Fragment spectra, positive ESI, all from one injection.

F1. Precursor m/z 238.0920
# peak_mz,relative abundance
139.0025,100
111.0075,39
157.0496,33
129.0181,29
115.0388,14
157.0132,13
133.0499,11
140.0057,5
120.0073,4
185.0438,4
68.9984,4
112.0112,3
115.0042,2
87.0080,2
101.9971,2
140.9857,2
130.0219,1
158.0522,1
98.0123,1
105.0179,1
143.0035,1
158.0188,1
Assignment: C8H16NO7+; most likely C8H12O7 as [M+NH4]+. No structure assigned. Likely class: Carboxylic acids and derivatives. Retention time: 0.9 min.
Possible structures for C8H12O7 [M+NH4]+ (probability): 2-(2-ethoxy-2-oxoethyl)-2-hydroxybutanedioic acid, CCOC(=O)CC(O)(CC(=O)O)C(=O)O: 0.24; 3-ethoxycarbonyl-3-hydroxypentanedioic acid, CCOC(=O)C(O)(CC(=O)O)CC(=O)O: 0.06; none of these: 0.70
Assigned peaks: 111.0075 C5H3O3+; 115.0388 C5H7O3+; 129.0181 C5H5O4+; 133.0499 C5H9O4+; 157.0132 C6H5O5+; 157.0496 C7H9O4+

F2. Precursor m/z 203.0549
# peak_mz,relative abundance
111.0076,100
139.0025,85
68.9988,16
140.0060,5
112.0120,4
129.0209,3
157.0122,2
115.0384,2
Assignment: C8H11O6+; most likely C8H10O6 as [M+H]+. No structure assigned. Likely class: Carboxylic acids and derivatives. Retention time: 0.9 min.
Possible structures for C8H10O6 [M+H]+ (probability): Ethyl aconitate, CCOC(=O)C=C(CC(=O)O)C(=O)O: 0.30; 3-ethoxycarbonylpent-2-enedioic acid, CCOC(=O)C(=CC(=O)O)CC(=O)O: 0.22; 2-(3-ethoxy-3-oxopropylidene)propanedioic acid, CCOC(=O)CC=C(C(=O)O)C(=O)O: 0.05; none of these: 0.43
Assigned peaks: 111.0076 C5H3O3+

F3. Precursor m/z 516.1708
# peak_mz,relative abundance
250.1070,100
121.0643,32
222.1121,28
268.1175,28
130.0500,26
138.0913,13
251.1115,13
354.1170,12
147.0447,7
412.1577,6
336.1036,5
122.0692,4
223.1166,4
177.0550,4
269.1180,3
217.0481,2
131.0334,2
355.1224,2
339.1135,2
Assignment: Ion formula probably C22H30NO13+. Retention time: 1.7 min.
Assigned peaks: 121.0643 C8H9O+; 130.0500 C5H8NO3+; 138.0913 C8H12NO+; 147.0447 C9H7O2+; 222.1121 C12H16NO3+; 250.1070 C13H16NO4+; 268.1175 C13H18NO5+; 354.1170 C16H20NO8+

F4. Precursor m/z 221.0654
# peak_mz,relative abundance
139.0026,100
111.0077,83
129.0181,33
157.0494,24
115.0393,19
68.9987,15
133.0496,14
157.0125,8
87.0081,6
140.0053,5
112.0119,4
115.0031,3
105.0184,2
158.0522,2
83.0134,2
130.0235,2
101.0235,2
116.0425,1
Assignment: C8H13O7+; most likely C8H12O7 as [M+H]+. No structure assigned. Likely class: Carboxylic acids and derivatives. Retention time: 0.9 min.
Possible structures for C8H12O7 [M+H]+ (probability): 2-(2-ethoxy-2-oxoethyl)-2-hydroxybutanedioic acid, CCOC(=O)CC(O)(CC(=O)O)C(=O)O: 0.40; Citronensauredimethylester, COC(=O)CC(O)(CC(=O)OC)C(=O)O: 0.04; 3-ethoxycarbonyl-3-hydroxypentanedioic acid, CCOC(=O)C(O)(CC(=O)O)CC(=O)O: 0.03; none of these: 0.53
Assigned peaks: 87.0081 C3H3O3+; 111.0077 C5H3O3+; 115.0393 C5H7O3+; 129.0181 C5H5O4+; 133.0496 C5H9O4+; 157.0125 C6H5O5+; 157.0494 C7H9O4+

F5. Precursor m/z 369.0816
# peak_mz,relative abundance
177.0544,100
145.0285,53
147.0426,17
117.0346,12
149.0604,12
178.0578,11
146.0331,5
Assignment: C16H17O10+; most likely C16H16O10 as [M+H]+. No structure assigned. Retention time: 2.6 min.
Assigned peaks: 145.0285 C9H5O2+; 149.0604 C9H9O2+; 177.0544 C10H9O3+

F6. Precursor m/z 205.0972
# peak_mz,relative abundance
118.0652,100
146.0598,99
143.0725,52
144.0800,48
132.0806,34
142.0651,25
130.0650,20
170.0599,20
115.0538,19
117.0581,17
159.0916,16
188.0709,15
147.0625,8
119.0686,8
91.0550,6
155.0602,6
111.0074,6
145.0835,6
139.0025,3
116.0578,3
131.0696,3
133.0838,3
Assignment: C11H12N2O2, seen as [M+H]+. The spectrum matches Tryptophan, NC(Cc1c[nH]c2ccccc12)C(=O)O (MSI level 2). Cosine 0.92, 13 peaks. Retention time: 0.9 min.
Assigned peaks: 91.0550 C7H7+; 115.0538 C9H7+; 117.0581 C8H7N+•; 118.0652 C8H8N+ (piece *c1c[nH]c2ccccc12); 130.0650 C9H8N+ indolylmethyl (quinolinium); 132.0806 C9H10N+ (piece *Cc1c[nH]c2ccccc12); 142.0651 C10H8N+; 143.0725 C10H9N+•; 144.0800 C10H10N+; 146.0598 C9H8NO+; 159.0916 C10H11N2+ tryptophan immonium; 170.0599 C11H8NO+; 188.0709 C11H10NO2+

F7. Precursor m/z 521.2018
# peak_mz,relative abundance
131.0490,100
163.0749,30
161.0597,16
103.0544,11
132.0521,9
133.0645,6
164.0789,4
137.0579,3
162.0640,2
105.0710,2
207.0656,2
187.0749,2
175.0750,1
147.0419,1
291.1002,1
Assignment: The ion is C26H33O11+. Retention time: 3.3 min.
Assigned peaks: 103.0544 C8H7+; 131.0490 C9H7O+; 133.0645 C9H9O+; 161.0597 C10H9O2+; 163.0749 C10H11O2+

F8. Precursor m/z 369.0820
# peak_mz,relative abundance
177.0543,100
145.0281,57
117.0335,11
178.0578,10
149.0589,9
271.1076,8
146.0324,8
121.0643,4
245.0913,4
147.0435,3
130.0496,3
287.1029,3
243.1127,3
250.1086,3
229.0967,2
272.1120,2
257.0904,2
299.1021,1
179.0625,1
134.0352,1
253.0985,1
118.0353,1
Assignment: C16H17O10+; most likely C16H16O10 as [M+H]+. No structure assigned. Retention time: 3.0 min.
Assigned peaks: 117.0335 C8H5O+; 145.0281 C9H5O2+; 149.0589 C9H9O2+; 177.0543 C10H9O3+

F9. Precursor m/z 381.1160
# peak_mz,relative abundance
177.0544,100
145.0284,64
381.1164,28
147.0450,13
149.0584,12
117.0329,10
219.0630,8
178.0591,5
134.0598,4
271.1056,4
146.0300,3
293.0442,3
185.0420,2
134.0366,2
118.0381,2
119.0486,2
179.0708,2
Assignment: The ion is C18H21O9+. Likely class: Cinnamic acids and derivatives. Retention time: 3.4 min.
Assigned peaks: 117.0329 C8H5O+; 145.0284 C9H5O2+; 177.0544 C10H9O3+; 381.1164 precursor

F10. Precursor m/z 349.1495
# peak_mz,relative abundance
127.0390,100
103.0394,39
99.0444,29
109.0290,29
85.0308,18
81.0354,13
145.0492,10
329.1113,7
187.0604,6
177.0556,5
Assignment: The ion is C15H25O9+. Retention time: 2.7 min.
Possible structures for C15H26O10 [M+H-H2O]+ (probability): CC(C)OC1OC(COC(=O)CC(C)(O)CC(=O)O)C(O)C(O)C1O: 0.30; CC(C)OC1OC(CO)C(OC(=O)CC(C)(O)CC(=O)O)C(O)C1O: 0.07; none of these: 0.63
Assigned peaks: 99.0444 C5H7O2+; 103.0394 C4H7O3+; 109.0290 C6H5O2+; 127.0390 C6H7O3+; 145.0492 C6H9O4+; 187.0604 C8H11O5+

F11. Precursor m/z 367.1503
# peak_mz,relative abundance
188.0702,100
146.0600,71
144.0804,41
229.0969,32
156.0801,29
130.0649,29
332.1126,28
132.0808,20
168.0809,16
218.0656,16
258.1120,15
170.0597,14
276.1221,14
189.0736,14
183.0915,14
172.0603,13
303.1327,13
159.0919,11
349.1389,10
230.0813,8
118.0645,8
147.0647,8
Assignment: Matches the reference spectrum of 1-beta-D-Glucopyranosyl-L-tryptophan. Formula C17H22N2O7, ion [M+H]+, structure NC(Cc1cn(C2OC(CO)C(O)C(O)C2O)c2ccccc12)C(=O)O. Retention time: 0.9 min.
Assigned peaks: 118.0645 C8H8N+; 130.0649 C9H8N+ indolylmethyl (quinolinium); 132.0808 C9H10N+; 144.0804 C10H10N+; 146.0600 C9H8NO+; 156.0801 C11H10N+; 159.0919 C10H11N2+ tryptophan immonium; 168.0809 C12H10N+; 170.0597 C11H8NO+; 172.0603 C7H10NO4+; 183.0915 C12H11N2+; 188.0702 C11H10NO2+; 218.0656 C8H12NO6+; 229.0969 C13H13N2O2+; 230.0813 C13H12NO3+; 258.1120 C15H16NO3+; 276.1221 C15H18NO4+; 303.1327 C16H19N2O4+; 332.1126 C17H18NO6+

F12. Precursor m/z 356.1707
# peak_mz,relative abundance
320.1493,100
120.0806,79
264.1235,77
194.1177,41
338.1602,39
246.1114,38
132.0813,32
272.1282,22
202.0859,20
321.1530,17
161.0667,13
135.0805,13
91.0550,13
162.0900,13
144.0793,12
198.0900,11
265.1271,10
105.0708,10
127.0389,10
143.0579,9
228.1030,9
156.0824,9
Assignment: Level 3: related to the [M+H]+ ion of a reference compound, O=CC(NC(Cc1ccccc1)C(=O)O)C(O)C(O)C(O)CO, with +C2H4 (+28.0313 Da). Formula C17H25NO7, [M+H]+. Treat the relationship as a lead only. Retention time: 3.3 min.
Assigned peaks: 91.0550 C7H7+; 105.0708 C8H9+; 120.0806 C8H10N+; 127.0389 C6H7O3+; 132.0813 C9H10N+; 135.0805 C9H11O+; 194.1177 C11H16NO2+; 246.1114 C14H16NO3+; 264.1235 C14H18NO4+; 272.1282 C16H18NO3+; 320.1493 C17H22NO5+; 338.1602 C17H24NO6+

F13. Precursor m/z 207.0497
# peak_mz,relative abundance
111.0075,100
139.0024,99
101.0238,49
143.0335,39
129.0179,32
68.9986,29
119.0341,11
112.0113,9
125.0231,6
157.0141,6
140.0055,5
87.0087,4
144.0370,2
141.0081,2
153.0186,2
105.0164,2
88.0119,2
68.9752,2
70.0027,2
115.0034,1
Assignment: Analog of Citric acid (O=C(O)CC(O)(CC(=O)O)C(=O)O); mass difference +14.0157, +CH2. So [M+H]+ of C7H10O7. The formula is firmer than the structure. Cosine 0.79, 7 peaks. Retention time: 0.5 min.
Assigned peaks: 101.0238 C4H5O3+; 111.0075 C5H3O3+; 115.0034 C4H3O4+; 125.0231 C6H5O3+; 129.0179 C5H5O4+; 143.0335 C6H7O4+; 153.0186 C7H5O4+

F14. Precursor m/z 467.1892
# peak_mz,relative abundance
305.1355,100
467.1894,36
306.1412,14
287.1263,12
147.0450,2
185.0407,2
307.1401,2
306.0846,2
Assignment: C21H32NaO10+; most likely C21H32O10 as [M+Na]+. No structure assigned. Retention time: 1.6 min.
Assigned peaks: 287.1263 C15H20NaO4+; 305.1355 C15H22NaO5+; 467.1894 precursor

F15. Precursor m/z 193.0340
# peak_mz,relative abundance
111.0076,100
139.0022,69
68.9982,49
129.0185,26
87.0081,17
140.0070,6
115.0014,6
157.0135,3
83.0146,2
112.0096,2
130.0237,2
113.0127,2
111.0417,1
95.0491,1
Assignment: Level 2: Citric acid | C6H8O7 | [M+H]+ | O=C(O)CC(O)(CC(=O)O)C(=O)O. Class: Organic acids and derivatives > Carboxylic acids and derivatives. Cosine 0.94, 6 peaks. Retention time: 0.3 min.
Assigned peaks: 87.0081 C3H3O3+; 111.0076 C5H3O3+; 129.0185 C5H5O4+

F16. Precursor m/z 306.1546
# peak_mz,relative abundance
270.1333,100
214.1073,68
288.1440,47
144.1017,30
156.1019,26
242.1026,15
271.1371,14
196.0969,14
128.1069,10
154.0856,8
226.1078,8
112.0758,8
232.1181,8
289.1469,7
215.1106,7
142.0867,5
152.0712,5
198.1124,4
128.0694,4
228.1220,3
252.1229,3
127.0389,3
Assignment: C13H24NO7+; most likely C13H23NO7 as [M+H]+. No structure assigned. Likely class: Carboxylic acids and derivatives. Retention time: 0.4 min.
Possible structures for C13H23NO7 [M+H]+ (probability): CCOC(=O)C1CCCN1CC(=O)C(O)C(O)C(O)CO (in silico): 0.15; CCOC(=O)C1CCCN1CC1(O)OC(CO)C(O)C1O (in silico): 0.03; CCOC(=O)C1CCCN1CC1(O)OCC(O)C(O)C1O (in silico): 0.03; none of these: 0.79
Assigned peaks: 112.0758 C6H10NO+; 128.1069 C7H14NO+; 142.0867 C7H12NO2+; 144.1017 C7H14NO2+; 152.0712 C8H10NO2+; 154.0856 C8H12NO2+; 156.1019 C8H14NO2+; 196.0969 C10H14NO3+; 198.1124 C10H16NO3+; 214.1073 C10H16NO4+; 226.1078 C11H16NO4+; 232.1181 C10H18NO5+; 242.1026 C11H16NO5+; 270.1333 C13H20NO5+; 288.1440 C13H22NO6+

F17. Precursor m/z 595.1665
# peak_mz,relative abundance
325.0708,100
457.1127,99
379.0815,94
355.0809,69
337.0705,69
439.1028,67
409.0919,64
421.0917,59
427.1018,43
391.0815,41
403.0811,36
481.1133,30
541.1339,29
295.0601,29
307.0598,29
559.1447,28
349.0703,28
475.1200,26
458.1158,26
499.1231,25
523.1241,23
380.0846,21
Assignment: Vicenin 2, C27H30O15, [M+H]+, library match (level 2). SMILES O=c1cc(-c2ccc(O)cc2)oc2c(C3OC(CO)C(O)C(O)C3O)c(O)c(C3OC(CO)C(O)C(O)C3O)c(O)c12 The isomer 5,7-dihydroxy-3-(4-hydroxyphenyl)-6,8-bis[3,4,5-trihydroxy-6-(hydroxymethyl)oxan-2-yl]chromen-4-one (O=c1c(-c2ccc(O)cc2)coc2c(C3OC(CO)C(O)C(O)C3O)c(O)c(C3OC(CO)C(O)C(O)C3O)c(O)c12) fits about as well. Retention time: 3.3 min.
Assigned peaks: 295.0601 C17H11O5+; 307.0598 C18H11O5+; 325.0708 C18H13O6+; 337.0705 C19H13O6+; 355.0809 C19H15O7+; 427.1018 C22H19O9+; 457.1127 C23H21O10+; 481.1133 C25H21O10+; 499.1231 C25H23O11+; 523.1241 C27H23O11+; 541.1339 C27H25O12+; 559.1447 C27H27O13+

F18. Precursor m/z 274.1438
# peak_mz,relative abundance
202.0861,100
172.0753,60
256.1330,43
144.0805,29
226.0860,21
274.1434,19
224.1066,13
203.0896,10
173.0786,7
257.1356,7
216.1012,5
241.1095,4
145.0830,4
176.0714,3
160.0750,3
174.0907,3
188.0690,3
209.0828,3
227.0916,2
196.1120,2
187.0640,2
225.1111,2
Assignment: C16H20NO3+; most likely C16H19NO3 as [M+H]+. No structure assigned. Likely class: Quinolines and derivatives. Retention time: 3.3 min.
Possible structures (probability): COc1c(CC2OC2(C)C)c(=O)n(C)c2ccccc12 as [M+H]+: 0.14; Edulinine, COc1c(CC(O)C(C)(C)O)c(=O)n(C)c2ccccc12 as [M+H-H2O]+: 0.11; Orijanone, COc1c(CC(=O)C(C)C)c(=O)n(C)c2ccccc12 as [M+H]+: 0.11; COc1c2c(nc3c(C)cccc13)OC(C(C)(C)O)C2 as [M+H]+ (in silico): 0.06; none of these: 0.58
Assigned peaks: 144.0805 C10H10N+; 172.0753 C11H10NO+; 202.0861 C12H12NO2+; 216.1012 C13H14NO2+; 224.1066 C15H14NO+; 226.0860 C14H12NO2+; 256.1330 C16H18NO2+; 274.1434 precursor

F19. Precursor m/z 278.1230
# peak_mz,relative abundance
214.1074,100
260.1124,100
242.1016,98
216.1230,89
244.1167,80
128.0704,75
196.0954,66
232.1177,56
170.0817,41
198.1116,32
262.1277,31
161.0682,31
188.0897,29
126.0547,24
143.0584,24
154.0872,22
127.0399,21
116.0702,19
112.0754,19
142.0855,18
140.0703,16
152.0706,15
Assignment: C11H20NO7+; most likely C11H19NO7 as [M+H]+. No structure assigned. Retention time: 0.4 min.
Possible structures for C11H19NO7 [M+H]+ (probability): O=C(CN1CCCC1C(=O)O)C(O)C(O)C(O)CO: 0.25; O=C(O)C1CCCN1CC1(O)OCC(O)C(O)C1O: 0.12; N-(1-Deoxy-1-fructosyl)proline, O=C(O)C1CCCN1CC1(O)OC(CO)C(O)C1O: 0.07; O=C(O)C1CCCN1C1C(O)OC(CO)C(O)C1O: 0.05; none of these: 0.51
Assigned peaks: 112.0754 C6H10NO+; 116.0702 C5H10NO2+; 126.0547 C6H8NO2+; 128.0704 C6H10NO2+; 140.0703 C7H10NO2+; 142.0855 C7H12NO2+; 152.0706 C8H10NO2+; 170.0817 C8H12NO3+; 198.1116 C10H16NO3+; 214.1074 C10H16NO4+; 216.1230 C10H18NO4+; 232.1177 C10H18NO5+; 242.1016 C11H16NO5+; 260.1124 C11H18NO6+

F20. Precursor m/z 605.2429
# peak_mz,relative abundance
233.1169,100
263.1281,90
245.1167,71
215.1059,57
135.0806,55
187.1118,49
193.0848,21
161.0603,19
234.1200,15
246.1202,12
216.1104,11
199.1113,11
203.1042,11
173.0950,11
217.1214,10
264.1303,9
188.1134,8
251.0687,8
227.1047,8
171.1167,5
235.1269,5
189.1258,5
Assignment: C27H41O15+; most likely C27H40O15 as [M+H]+. No structure assigned. Likely class: Prenol lipids. Retention time: 3.3 min.
Assigned peaks: 135.0806 C9H11O+; 161.0603 C10H9O2+; 171.1167 C13H15+; 173.0950 C12H13O+; 187.1118 C13H15O+; 193.0848 C11H13O3+; 199.1113 C14H15O+; 215.1059 C14H15O2+; 217.1214 C14H17O2+; 233.1169 C14H17O3+; 245.1167 C15H17O3+; 263.1281 C15H19O4+

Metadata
Source given for the study: food metagenome
Instrument: maXis
Material: food and beverage
Method: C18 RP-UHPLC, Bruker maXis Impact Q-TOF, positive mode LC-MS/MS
Extract: ethanol
Title: Global Foodomics dataset 3500
Keywords: food
